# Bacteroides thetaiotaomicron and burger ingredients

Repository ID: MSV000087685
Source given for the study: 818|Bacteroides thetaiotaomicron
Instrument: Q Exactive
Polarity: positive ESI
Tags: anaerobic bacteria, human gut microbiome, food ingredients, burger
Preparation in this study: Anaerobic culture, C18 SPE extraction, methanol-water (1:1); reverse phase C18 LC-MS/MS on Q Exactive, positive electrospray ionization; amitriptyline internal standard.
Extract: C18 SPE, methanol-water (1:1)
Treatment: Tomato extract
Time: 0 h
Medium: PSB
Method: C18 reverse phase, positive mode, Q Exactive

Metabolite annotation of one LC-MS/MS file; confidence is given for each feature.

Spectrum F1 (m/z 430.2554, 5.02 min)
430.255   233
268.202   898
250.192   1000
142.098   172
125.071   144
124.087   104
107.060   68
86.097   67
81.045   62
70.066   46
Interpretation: Likely formula C20H35N3O7 ([M+H]+, ion C20H36N3O7+). Likely class: Fatty Acyls.
Assigned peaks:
m/z 430.255 precursor
m/z 268.202 C14H26N3O2+ (loss of C6H10O5)
m/z 250.192 C14H24N3O+ (loss of C6H12O6)
m/z 142.098 C6H12N3O+
m/z 125.071 C6H9N2O+
m/z 124.087 C6H10N3+
m/z 107.060 C6H7N2+
m/z 86.097 C5H12N+
m/z 81.045 C4H5N2+
m/z 70.066 C4H8N+
Structure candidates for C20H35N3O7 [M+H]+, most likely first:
CCCCCCCC(=O)NC(COC1OC(CO)C(O)C(O)C1O)Cc1cnc[nH]1 (in silico) (0.22)
other (0.78)

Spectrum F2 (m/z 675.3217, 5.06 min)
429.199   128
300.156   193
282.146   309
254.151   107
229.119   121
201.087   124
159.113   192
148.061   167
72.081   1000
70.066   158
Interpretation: Likely formula C28H46N6O13 ([M+H]+, ion C28H47N6O13+).
Assigned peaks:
m/z 300.156 C13H22N3O5+
m/z 282.146 C13H20N3O4+
m/z 254.151 C12H20N3O3+
m/z 229.119 C10H17N2O4+
m/z 201.087 C8H13N2O4+
m/z 159.113 C7H15N2O2+
m/z 148.061 C5H10NO4+
m/z 72.081 C4H10N+
m/z 70.066 C4H8N+
Structure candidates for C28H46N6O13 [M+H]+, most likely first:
CC(=O)NC(C)C(=O)NC(CO)C(=O)NC(C(=O)NC(CCC(=O)O)C(=O)NC(C(=O)NC(CCC(=O)O)C(=O)O)C(C)C)C(C)C (in silico) (0.15)
other (0.85)

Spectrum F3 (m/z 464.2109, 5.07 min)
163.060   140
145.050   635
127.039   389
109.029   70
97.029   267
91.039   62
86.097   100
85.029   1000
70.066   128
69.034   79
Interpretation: Likely formula C20H30O11 ([M+NH4]+, ion C20H34NO11+). Likely class: Organooxygen compounds.
Assigned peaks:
m/z 163.060 C6H11O5+
m/z 145.050 C6H9O4+
m/z 127.039 C6H7O3+
m/z 109.029 C6H5O2+
m/z 97.029 C5H5O2+
m/z 91.039 C3H7O3+
m/z 85.029 C4H5O2+
m/z 69.034 C4H5O+
Structure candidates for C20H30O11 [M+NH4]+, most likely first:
OCC1OC(OCC2OC(OCCc3ccccc3)C(O)C(O)C2O)C(O)C(O)C1O (0.13)
Phenethyl sophoroside, OCC1OC(OC2C(OCCc3ccccc3)OC(CO)C(O)C2O)C(O)C(O)C1O (0.07)
other (0.80)

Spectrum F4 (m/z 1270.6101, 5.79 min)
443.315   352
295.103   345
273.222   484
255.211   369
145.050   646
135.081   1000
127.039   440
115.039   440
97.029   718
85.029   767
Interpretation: Ion formula C58H96NO29+; adduct and structure open. Likely class: Steroids and steroid derivatives.
Assigned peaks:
m/z 443.315 C28H43O4+
m/z 295.103 C11H19O9+
m/z 273.222 C19H29O+
m/z 255.211 C19H27+
m/z 145.050 C6H9O4+
m/z 135.081 C9H11O+
m/z 127.039 C6H7O3+
m/z 115.039 C5H7O3+
m/z 97.029 C5H5O2+
m/z 85.029 C4H5O2+
Structure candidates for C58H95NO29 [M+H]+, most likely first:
Esculeoside A, CC(=O)OC1CC(COC2OC(CO)C(O)C(O)C2O)CNC12OC1CC3C4CCC5CC(OC6OC(CO)C(OC7OC(CO)C(O)C(OC8OCC(O)C(O)C8O)C7OC7OC(CO)C(O)C(O)C7O)C(O)C6O)CCC5(C)C4CCC3(C)C1C2C (0.12)
other (0.88)

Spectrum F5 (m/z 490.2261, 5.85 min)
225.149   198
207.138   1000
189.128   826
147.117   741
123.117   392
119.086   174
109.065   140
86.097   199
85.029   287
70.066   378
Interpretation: Ion formula C22H36NO11+; adduct and structure open.
Assigned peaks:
m/z 225.149 C13H21O3+
m/z 207.138 C13H19O2+
m/z 189.128 C13H17O+
m/z 147.117 C11H15+
m/z 123.117 C9H15+
m/z 119.086 C9H11+
m/z 109.065 C7H9O+
m/z 85.029 C4H5O2+

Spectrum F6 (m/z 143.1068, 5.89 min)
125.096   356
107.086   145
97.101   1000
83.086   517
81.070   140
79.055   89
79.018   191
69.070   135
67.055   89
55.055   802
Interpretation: Likely formula C8H14O2 ([M+H]+, ion C8H15O2+).
Assigned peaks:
m/z 125.096 C8H13O+ (loss of H2O)
m/z 107.086 C8H11+ (loss of 2 H2O)
m/z 97.101 C7H13+ (loss of CH2O2)
m/z 83.086 C6H11+ (loss of C2H4O2)
m/z 81.070 C6H9+ (loss of C2H6O2)
m/z 79.055 C6H7+ (loss of C2H8O2)
m/z 69.070 C5H9+ (loss of C3H6O2)
m/z 67.055 C5H7+ (loss of C3H8O2)
m/z 55.055 C4H7+ (loss of C4H8O2)
Structure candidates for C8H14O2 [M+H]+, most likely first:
CCCC1CCCC(=O)O1 (0.26)
gamma-Octanolactone, CCCCC1CCC(=O)O1 (0.13)
6,6-dimethyloxepan-2-one, CC1(C)CCCC(=O)OC1 (0.03)
other (0.58)

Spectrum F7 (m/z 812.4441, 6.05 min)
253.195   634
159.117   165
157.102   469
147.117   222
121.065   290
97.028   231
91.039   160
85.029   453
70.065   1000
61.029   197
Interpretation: Ion formula C41H66NO15+; adduct and structure open.
Assigned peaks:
m/z 253.195 C19H25+
m/z 159.117 C12H15+
m/z 157.102 C12H13+
m/z 147.117 C11H15+
m/z 121.065 C8H9O+
m/z 97.028 C5H5O2+
m/z 91.039 C3H7O3+
m/z 85.029 C4H5O2+
m/z 70.065 C4H8N+
m/z 61.029 C2H5O2+

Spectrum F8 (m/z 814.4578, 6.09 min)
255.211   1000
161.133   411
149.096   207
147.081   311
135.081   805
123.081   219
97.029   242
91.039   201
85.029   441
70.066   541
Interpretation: Ion formula C41H68NO15+; adduct and structure open. Likely class: Steroids and steroid derivatives.
Assigned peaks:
m/z 255.211 C19H27+
m/z 161.133 C12H17+
m/z 149.096 C10H13O+
m/z 147.081 C10H11O+
m/z 135.081 C9H11O+
m/z 123.081 C8H11O+
m/z 97.029 C5H5O2+
m/z 91.039 C3H7O3+
m/z 85.029 C4H5O2+
m/z 70.066 C4H8N+

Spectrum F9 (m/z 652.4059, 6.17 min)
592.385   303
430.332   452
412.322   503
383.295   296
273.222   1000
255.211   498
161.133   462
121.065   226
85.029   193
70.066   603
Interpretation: Likely formula C35H57NO10 ([M+H]+, ion C35H58NO10+). Likely class: Steroids and steroid derivatives.
Assigned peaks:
m/z 592.385 C33H54NO8+ (loss of C2H4O2)
m/z 430.332 C27H44NO3+
m/z 412.322 C27H42NO2+
m/z 383.295 C26H39O2+
m/z 273.222 C19H29O+
m/z 255.211 C19H27+
m/z 161.133 C12H17+
m/z 121.065 C8H9O+
m/z 85.029 C4H5O2+
m/z 70.066 C4H8N+
Structure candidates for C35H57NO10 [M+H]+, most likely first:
CC(=O)OC1CC(CO)CNC12OC1CC3C4CCC5CC(OC6OC(CO)C(O)C(O)C6O)CCC5(C)C4CCC3(C)C1C2C (in silico) (0.11)
other (0.89)

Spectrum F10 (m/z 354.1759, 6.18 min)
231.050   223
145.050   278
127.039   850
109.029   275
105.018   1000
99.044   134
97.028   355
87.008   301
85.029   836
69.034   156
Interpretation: Likely formula C14H24O9 ([M+NH4]+, ion C14H28NO9+). Likely class: Fatty Acyls.
Assigned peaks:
m/z 145.050 C6H9O4+
m/z 127.039 C6H7O3+
m/z 109.029 C6H5O2+
m/z 105.018 C3H5O4+
m/z 99.044 C5H7O2+
m/z 97.028 C5H5O2+
m/z 87.008 C3H3O3+
m/z 85.029 C4H5O2+
m/z 69.034 C4H5O+
Structure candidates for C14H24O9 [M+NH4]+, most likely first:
CC(C)CCOC1OC(COC(=O)CC(=O)O)C(O)C(O)C1O (in silico) (0.07)
CCCCCOC1OC(COC(=O)CC(=O)O)C(O)C(O)C1O (in silico) (0.05)
other (0.88)

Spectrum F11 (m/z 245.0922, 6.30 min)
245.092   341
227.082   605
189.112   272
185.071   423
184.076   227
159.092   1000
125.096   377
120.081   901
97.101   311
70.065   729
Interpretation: Ion formula C13H13N2O3+; adduct and structure open.
Assigned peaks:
m/z 245.092 precursor
m/z 227.082 C13H11N2O2+ (loss of H2O)
m/z 185.071 C11H9N2O+ (loss of C2H4O2)
m/z 184.076 C12H10NO+ (loss of CH3NO2)
m/z 159.092 C10H11N2+ (loss of C3H2O3)
m/z 120.081 C8H10N+ (loss of C5H3NO3)
m/z 70.065 C4H8N+ (loss of C9H5NO3)

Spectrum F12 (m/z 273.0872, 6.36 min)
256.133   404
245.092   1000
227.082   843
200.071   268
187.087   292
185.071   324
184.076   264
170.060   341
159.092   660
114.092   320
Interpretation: Ion formula C14H13N2O4+; adduct and structure open.
Assigned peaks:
m/z 245.092 C13H13N2O3+ (loss of CO)
m/z 227.082 C13H11N2O2+ (loss of CH2O2)
m/z 200.071 C12H10NO2+ (loss of C2H3NO2)
m/z 187.087 C11H11N2O+ (loss of C3H2O3)
m/z 185.071 C11H9N2O+ (loss of C3H4O3)
m/z 184.076 C12H10NO+ (loss of C2H3NO3)
m/z 170.060 C11H8NO+ (loss of C3H5NO3)
m/z 159.092 C10H11N2+ (loss of C4H2O4)

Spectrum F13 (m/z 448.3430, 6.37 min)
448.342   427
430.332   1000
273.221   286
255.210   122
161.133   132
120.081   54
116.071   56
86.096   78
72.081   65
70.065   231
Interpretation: Ion formula C27H46NO4+; adduct and structure open. Likely class: Steroids and steroid derivatives.
Assigned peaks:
m/z 448.342 precursor
m/z 430.332 C27H44NO3+ (loss of H2O)
m/z 273.221 C19H29O+ (loss of C8H17NO3)
m/z 255.210 C19H27+ (loss of C8H19NO4)
m/z 161.133 C12H17+
m/z 120.081 C8H10N+
m/z 116.071 C5H10NO2+
m/z 86.096 C5H12N+
m/z 72.081 C4H10N+
m/z 70.065 C4H8N+

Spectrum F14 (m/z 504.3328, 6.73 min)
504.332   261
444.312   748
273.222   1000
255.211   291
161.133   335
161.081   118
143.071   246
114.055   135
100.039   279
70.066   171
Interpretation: Ion formula C29H46NO6+; adduct and structure open. Likely class: Steroids and steroid derivatives.
Assigned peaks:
m/z 504.332 precursor
m/z 444.312 C27H42NO4+ (loss of C2H4O2)
m/z 273.222 C19H29O+
m/z 255.211 C19H27+
m/z 161.133 C12H17+
m/z 161.081 C7H13O4+
m/z 143.071 C7H11O3+
m/z 114.055 C5H8NO2+
m/z 100.039 C4H6NO2+
m/z 70.066 C4H8N+

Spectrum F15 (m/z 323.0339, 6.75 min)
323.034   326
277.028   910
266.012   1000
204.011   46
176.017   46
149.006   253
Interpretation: Likely formula C13H10N2O6S ([M+H]+, ion C13H11N2O6S+). Likely class: Carboxylic acids and derivatives.
Assigned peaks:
m/z 323.034 precursor
m/z 277.028 C12H9N2O4S+ (loss of CH2O2)
m/z 266.012 C11H8NO5S+ (loss of C2H3NO)
m/z 204.011 C10H6NO2S+ (loss of C3H5NO4)
m/z 176.017 C9H6NOS+ (loss of C4H5NO5)
m/z 149.006 C8H5OS+ (loss of C5H6N2O5)

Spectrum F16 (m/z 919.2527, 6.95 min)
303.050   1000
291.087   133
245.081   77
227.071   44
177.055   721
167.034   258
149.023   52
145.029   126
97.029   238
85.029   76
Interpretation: Ion formula C42H47O23+; adduct and structure open. Likely class: Flavonoids.
Assigned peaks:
m/z 303.050 C15H11O7+
m/z 291.087 C15H15O6+
m/z 245.081 C14H13O4+
m/z 227.071 C14H11O3+
m/z 177.055 C10H9O3+
m/z 167.034 C8H7O4+
m/z 149.023 C8H5O3+
m/z 145.029 C9H5O2+
m/z 97.029 C5H5O2+
m/z 85.029 C4H5O2+

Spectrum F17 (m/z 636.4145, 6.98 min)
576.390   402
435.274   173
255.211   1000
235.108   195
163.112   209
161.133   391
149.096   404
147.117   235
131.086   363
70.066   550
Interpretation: Likely formula C35H57NO9 ([M+H]+, ion C35H58NO9+). Likely class: Steroids and steroid derivatives.
Assigned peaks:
m/z 576.390 C33H54NO7+ (loss of C2H4O2)
m/z 435.274 C25H39O6+
m/z 255.211 C19H27+
m/z 163.112 C11H15O+
m/z 161.133 C12H17+
m/z 149.096 C10H13O+
m/z 147.117 C11H15+
m/z 131.086 C10H11+
m/z 70.066 C4H8N+
Structure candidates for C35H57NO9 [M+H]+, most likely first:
CC(=O)OC1CC(C)CNC12OC1CC3C4CCC5CC(OC6OC(CO)C(O)C(O)C6O)CCC5(C)C4CCC3(C)C1C2C (in silico) (0.18)
other (0.82)

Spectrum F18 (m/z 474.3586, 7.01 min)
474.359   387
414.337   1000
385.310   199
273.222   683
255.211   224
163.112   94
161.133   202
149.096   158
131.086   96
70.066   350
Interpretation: Ion formula probably C29H48NO4+.
Assigned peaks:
m/z 474.359 precursor
m/z 414.337 C27H44NO2+ (loss of C2H4O2)
m/z 385.310 C26H41O2+ (loss of C3H7NO2)
m/z 273.222 C19H29O+
m/z 255.211 C19H27+
m/z 163.112 C11H15O+
m/z 161.133 C12H17+
m/z 149.096 C10H13O+
m/z 131.086 C10H11+
m/z 70.066 C4H8N+

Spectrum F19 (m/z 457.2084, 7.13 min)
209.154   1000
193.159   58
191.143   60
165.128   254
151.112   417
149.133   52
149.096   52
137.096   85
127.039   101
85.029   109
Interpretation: Ion formula C22H33O10+; adduct and structure open. Likely class: Fatty Acyls.
Assigned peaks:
m/z 209.154 C13H21O2+
m/z 193.159 C13H21O+
m/z 191.143 C13H19O+
m/z 165.128 C11H17O+
m/z 151.112 C10H15O+
m/z 149.133 C11H17+
m/z 149.096 C10H13O+
m/z 137.096 C9H13O+
m/z 127.039 C6H7O3+
m/z 85.029 C4H5O2+

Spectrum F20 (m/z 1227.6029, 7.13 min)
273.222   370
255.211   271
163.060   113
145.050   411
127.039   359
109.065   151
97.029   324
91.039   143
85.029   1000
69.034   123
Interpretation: Ion formula C57H95O28+; adduct and structure open. Likely class: Steroids and steroid derivatives.
Assigned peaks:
m/z 273.222 C19H29O+
m/z 255.211 C19H27+
m/z 163.060 C6H11O5+
m/z 145.050 C6H9O4+
m/z 127.039 C6H7O3+
m/z 109.065 C7H9O+
m/z 97.029 C5H5O2+
m/z 91.039 C3H7O3+
m/z 85.029 C4H5O2+
m/z 69.034 C4H5O+

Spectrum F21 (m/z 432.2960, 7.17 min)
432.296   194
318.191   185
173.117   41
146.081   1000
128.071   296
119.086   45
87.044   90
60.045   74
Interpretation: Ion formula probably C22H42NO7+.
Assigned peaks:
m/z 432.296 precursor
m/z 318.191 C15H28NO6+ (loss of C7H14O)
m/z 173.117 C9H17O3+
m/z 146.081 C6H12NO3+
m/z 128.071 C6H10NO2+
m/z 119.086 C9H11+
m/z 87.044 C4H7O2+
m/z 60.045 C2H6NO+

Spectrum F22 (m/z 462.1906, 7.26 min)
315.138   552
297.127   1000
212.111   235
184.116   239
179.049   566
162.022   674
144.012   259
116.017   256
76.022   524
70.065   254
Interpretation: Likely formula C19H31N3O8S ([M+H]+, ion C19H32N3O8S+). Likely class: Carboxylic acids and derivatives.
Assigned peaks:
m/z 315.138 C14H23N2O4S+ (loss of C5H9NO4)
m/z 297.127 C14H21N2O3S+ (loss of C5H11NO5)
m/z 212.111 C11H18NOS+
m/z 184.116 C10H18NS+
m/z 162.022 C5H8NO3S+
m/z 144.012 C5H6NO2S+
m/z 116.017 C4H6NOS+
m/z 76.022 C2H6NS+
m/z 70.065 C4H8N+
Structure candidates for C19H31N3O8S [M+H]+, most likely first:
CCCCCC(O)C=C(C=O)NC(CCC(=O)NC(CS)C(=O)NCC(=O)O)C(=O)O (0.18)
other (0.82)

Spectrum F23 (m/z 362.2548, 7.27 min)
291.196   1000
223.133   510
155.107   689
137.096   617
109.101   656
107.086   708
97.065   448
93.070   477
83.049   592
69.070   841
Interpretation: Likely formula C18H32O6 ([M+NH4]+, ion C18H36NO6+).
Assigned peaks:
m/z 291.196 C18H27O3+ (loss of H9NO3)
m/z 155.107 C9H15O2+
m/z 137.096 C9H13O+
m/z 109.101 C8H13+
m/z 107.086 C8H11+
m/z 97.065 C6H9O+
m/z 93.070 C7H9+
m/z 83.049 C5H7O+
m/z 69.070 C5H9+
Structure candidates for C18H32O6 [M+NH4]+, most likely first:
delta14-9-PhytoF, CCC(O)C=CC(O)C1CC(O)C(CCCCCCCC(=O)O)O1 (0.05)
delta10-13-PhytoF, CCC1OC(C(O)C=CC(O)CCCCCCCC(=O)O)CC1O (0.04)
delta14-10-PhytoF, CCC(O)C=CC1OC(C(O)CCCCCCCC(=O)O)CC1O (0.04)
FA 18:2+4O, CCC(O)C1CC(O)C(C=CC(O)CCCCCCCC(=O)O)O1 (0.03)
other (0.84)

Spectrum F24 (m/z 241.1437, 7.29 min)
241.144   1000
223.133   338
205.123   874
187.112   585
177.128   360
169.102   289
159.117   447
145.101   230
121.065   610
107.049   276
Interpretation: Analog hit: Isolactarorufin | CC1(C)CC2C(C1)C(C)(O)C13CC1(COC3=O)C2O | [M+H]+ | delta -26.0157 | -C2H2. Likely C13H20O4, observed as [M+H]+. The link is tentative.
Assigned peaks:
m/z 241.144 precursor
m/z 223.133 C13H19O3+ (loss of H2O)
m/z 205.123 C13H17O2+ (loss of 2 H2O)
m/z 187.112 C13H15O+ (loss of 3 H2O)
m/z 177.128 C12H17O+ (loss of CH2O2 + H2O)
m/z 169.102 C13H13+ (loss of H8O4)
m/z 159.117 C12H15+ (loss of CH6O4)
m/z 145.101 C11H13+ (loss of C2H8O4)
m/z 121.065 C8H9O+ (loss of C5H12O3)
m/z 107.049 C7H7O+ (loss of C6H14O3)

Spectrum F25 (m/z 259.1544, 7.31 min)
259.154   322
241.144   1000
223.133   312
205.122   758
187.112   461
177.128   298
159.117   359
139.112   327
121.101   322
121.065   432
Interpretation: Likely formula C13H22O5 ([M+H]+, ion C13H23O5+).
Assigned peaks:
m/z 259.154 precursor
m/z 241.144 C13H21O4+ (loss of H2O)
m/z 223.133 C13H19O3+ (loss of 2 H2O)
m/z 205.122 C13H17O2+ (loss of 3 H2O)
m/z 187.112 C13H15O+ (loss of H8O4)
m/z 177.128 C12H17O+ (loss of CH6O4)
m/z 159.117 C12H15+ (loss of CH8O5)
m/z 139.112 C9H15O+ (loss of C4H8O4)
m/z 121.101 C9H13+ (loss of C4H10O5)
m/z 121.065 C8H9O+ (loss of C5H14O4)
Structure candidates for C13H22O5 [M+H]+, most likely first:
O=C(O)CCCCCCCCC(=O)CCC(=O)O (in silico) (0.12)
7-oxotridecanedioic acid, O=C(O)CCCCCC(=O)CCCCCC(=O)O (0.04)
other (0.84)

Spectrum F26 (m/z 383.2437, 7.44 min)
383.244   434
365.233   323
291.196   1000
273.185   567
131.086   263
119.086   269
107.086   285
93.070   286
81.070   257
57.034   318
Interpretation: Precursor ion composition C21H35O6+; no structure assigned.
Assigned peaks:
m/z 383.244 precursor
m/z 365.233 C21H33O5+ (loss of H2O)
m/z 291.196 C18H27O3+ (loss of C3H8O3)
m/z 273.185 C18H25O2+ (loss of C3H10O4)
m/z 131.086 C10H11+
m/z 119.086 C9H11+
m/z 107.086 C8H11+
m/z 93.070 C7H9+
m/z 81.070 C6H9+
m/z 57.034 C3H5O+

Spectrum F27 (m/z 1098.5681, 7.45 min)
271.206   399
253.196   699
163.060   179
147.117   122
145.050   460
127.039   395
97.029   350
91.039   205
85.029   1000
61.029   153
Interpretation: Likely formula C51H84O24 ([M+NH4]+, ion C51H88NO24+). Likely class: Steroids and steroid derivatives.
Assigned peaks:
m/z 271.206 C19H27O+
m/z 253.196 C19H25+
m/z 163.060 C6H11O5+
m/z 147.117 C11H15+
m/z 145.050 C6H9O4+
m/z 127.039 C6H7O3+
m/z 97.029 C5H5O2+
m/z 91.039 C3H7O3+
m/z 85.029 C4H5O2+
m/z 61.029 C2H5O2+

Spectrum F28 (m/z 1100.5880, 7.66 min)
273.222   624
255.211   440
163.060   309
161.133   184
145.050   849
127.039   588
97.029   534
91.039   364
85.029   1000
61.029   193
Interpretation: Ion formula C51H90NO24+; adduct and structure open. Likely class: Steroids and steroid derivatives.
Assigned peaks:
m/z 273.222 C19H29O+
m/z 255.211 C19H27+
m/z 163.060 C6H11O5+
m/z 161.133 C12H17+
m/z 145.050 C6H9O4+
m/z 127.039 C6H7O3+
m/z 97.029 C5H5O2+
m/z 91.039 C3H7O3+
m/z 85.029 C4H5O2+
m/z 61.029 C2H5O2+

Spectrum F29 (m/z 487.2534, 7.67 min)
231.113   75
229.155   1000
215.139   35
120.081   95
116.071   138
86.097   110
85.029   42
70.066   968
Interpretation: Ion formula C25H35N4O6+; adduct and structure open.
Assigned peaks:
m/z 231.113 C13H15N2O2+
m/z 229.155 C11H21N2O3+
m/z 120.081 C8H10N+
m/z 116.071 C5H10NO2+
m/z 86.097 C5H12N+
m/z 85.029 C4H5O2+
m/z 70.066 C4H8N+

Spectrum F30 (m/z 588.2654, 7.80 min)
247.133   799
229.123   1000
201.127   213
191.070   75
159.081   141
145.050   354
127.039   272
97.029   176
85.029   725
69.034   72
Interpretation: Likely formula C27H38O13 ([M+NH4]+, ion C27H42NO13+).
Assigned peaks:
m/z 247.133 C15H19O3+
m/z 229.123 C15H17O2+
m/z 201.127 C14H17O+
m/z 191.070 C11H11O3+
m/z 159.081 C11H11O+
m/z 145.050 C6H9O4+
m/z 127.039 C6H7O3+
m/z 97.029 C5H5O2+
m/z 85.029 C4H5O2+
m/z 69.034 C4H5O+

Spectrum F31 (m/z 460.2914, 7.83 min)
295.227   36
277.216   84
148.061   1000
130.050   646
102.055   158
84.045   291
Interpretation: Likely formula C23H41NO8 ([M+H]+, ion C23H42NO8+). Likely class: Carboxylic acids and derivatives.
Assigned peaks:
m/z 277.216 C18H29O2+ (loss of C5H13NO6)
m/z 148.061 C5H10NO4+
m/z 130.050 C5H8NO3+
m/z 102.055 C4H8NO2+
m/z 84.045 C4H6NO+

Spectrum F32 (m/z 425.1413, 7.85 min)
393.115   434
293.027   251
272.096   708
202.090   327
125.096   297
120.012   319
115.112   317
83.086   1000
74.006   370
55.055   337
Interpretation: Likely formula C16H28N2O7S2 ([M+H]+, ion C16H29N2O7S2+). Likely class: Carboxylic acids and derivatives.
Assigned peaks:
m/z 393.115 C15H25N2O6S2+ (loss of CH4O)
m/z 293.027 C9H13N2O5S2+ (loss of C7H16O2)
m/z 272.096 C12H18NO4S+ (loss of C4H11NO3S)
m/z 202.090 C9H16NO2S+
m/z 125.096 C8H13O+
m/z 120.012 C3H6NO2S+
m/z 115.112 C7H15O+
m/z 83.086 C6H11+
m/z 74.006 C2H4NS+
m/z 55.055 C4H7+

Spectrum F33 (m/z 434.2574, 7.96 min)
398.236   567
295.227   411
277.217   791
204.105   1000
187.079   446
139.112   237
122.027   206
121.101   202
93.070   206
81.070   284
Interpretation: Likely formula C21H39NO6S ([M+H]+, ion C21H40NO6S+).
Assigned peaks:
m/z 398.236 C21H36NO4S+ (loss of 2 H2O)
m/z 295.227 C18H31O3+ (loss of C3H9NO3S)
m/z 277.217 C18H29O2+ (loss of C3H11NO4S)
m/z 204.105 C9H18NO2S+
m/z 187.079 C9H15O2S+
m/z 139.112 C9H15O+
m/z 122.027 C3H8NO2S+
m/z 121.101 C9H13+
m/z 93.070 C7H9+
m/z 81.070 C6H9+

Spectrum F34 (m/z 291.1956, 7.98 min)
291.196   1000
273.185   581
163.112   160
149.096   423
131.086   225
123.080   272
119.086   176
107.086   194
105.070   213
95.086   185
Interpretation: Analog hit: 8-[3-oxo-2-[(E)-pent-2-enyl]cyclopenten-1-yl]octanoic acid | CCC=CCC1=C(CCCCCCCC(=O)O)CCC1=O | [M+H]+ | delta -2.0157 | -H2. So [M+H]+ of C18H26O3. Reads as two fewer hydrogens (one more ring or double bond). The link is tentative.
Assigned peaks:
m/z 291.196 precursor
m/z 273.185 C18H25O2+ (loss of H2O)
m/z 163.112 C11H15O+ (loss of C7H12O2)
m/z 149.096 C10H13O+ (loss of C8H14O2)
m/z 131.086 C10H11+ (loss of C8H16O3)
m/z 123.080 C8H11O+ (loss of C10H16O2)
m/z 119.086 C9H11+ (loss of C9H16O3)
m/z 107.086 C8H11+ (loss of C10H16O3)
m/z 105.070 C8H9+ (loss of C10H18O3)
m/z 95.086 C7H11+ (loss of C11H16O3)

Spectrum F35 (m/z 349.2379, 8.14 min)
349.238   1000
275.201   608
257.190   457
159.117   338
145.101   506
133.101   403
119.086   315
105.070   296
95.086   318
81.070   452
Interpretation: Ion formula C21H33O4+; adduct and structure open.
Assigned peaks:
m/z 349.238 precursor
m/z 275.201 C18H27O2+ (loss of C3H6O2)
m/z 257.190 C18H25O+ (loss of C3H8O3)
m/z 159.117 C12H15+ (loss of C9H18O4)
m/z 145.101 C11H13+
m/z 133.101 C10H13+
m/z 119.086 C9H11+
m/z 105.070 C8H9+
m/z 95.086 C7H11+
m/z 81.070 C6H9+

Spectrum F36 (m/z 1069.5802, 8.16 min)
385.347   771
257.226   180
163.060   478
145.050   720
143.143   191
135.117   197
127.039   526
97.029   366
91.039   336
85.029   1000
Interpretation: Ion formula C51H89O23+; adduct and structure open. Likely class: Steroids and steroid derivatives.
Assigned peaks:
m/z 385.347 C27H45O+
m/z 257.226 C19H29+
m/z 163.060 C6H11O5+
m/z 145.050 C6H9O4+
m/z 143.143 C9H19O+
m/z 135.117 C10H15+
m/z 127.039 C6H7O3+
m/z 97.029 C5H5O2+
m/z 91.039 C3H7O3+
m/z 85.029 C4H5O2+

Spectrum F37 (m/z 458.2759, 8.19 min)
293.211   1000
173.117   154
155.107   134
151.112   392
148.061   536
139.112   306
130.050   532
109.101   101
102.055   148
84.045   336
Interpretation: Likely formula C23H39NO8 ([M+H]+, ion C23H40NO8+). Likely class: Carboxylic acids and derivatives.
Assigned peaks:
m/z 293.211 C18H29O3+ (loss of C5H11NO5)
m/z 173.117 C9H17O3+
m/z 155.107 C9H15O2+
m/z 151.112 C10H15O+
m/z 148.061 C5H10NO4+
m/z 139.112 C9H15O+
m/z 130.050 C5H8NO3+
m/z 109.101 C8H13+
m/z 102.055 C4H8NO2+
m/z 84.045 C4H6NO+

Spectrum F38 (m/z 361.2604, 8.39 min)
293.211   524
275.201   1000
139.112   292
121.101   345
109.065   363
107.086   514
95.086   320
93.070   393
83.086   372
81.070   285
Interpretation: Likely formula C19H36O6 ([M+H]+, ion C19H37O6+). Likely class: Fatty Acyls.
Assigned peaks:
m/z 293.211 C18H29O3+ (loss of CH8O3)
m/z 275.201 C18H27O2+ (loss of CH10O4)
m/z 139.112 C9H15O+
m/z 121.101 C9H13+
m/z 109.065 C7H9O+
m/z 107.086 C8H11+
m/z 95.086 C7H11+
m/z 93.070 C7H9+
m/z 83.086 C6H11+
m/z 81.070 C6H9+
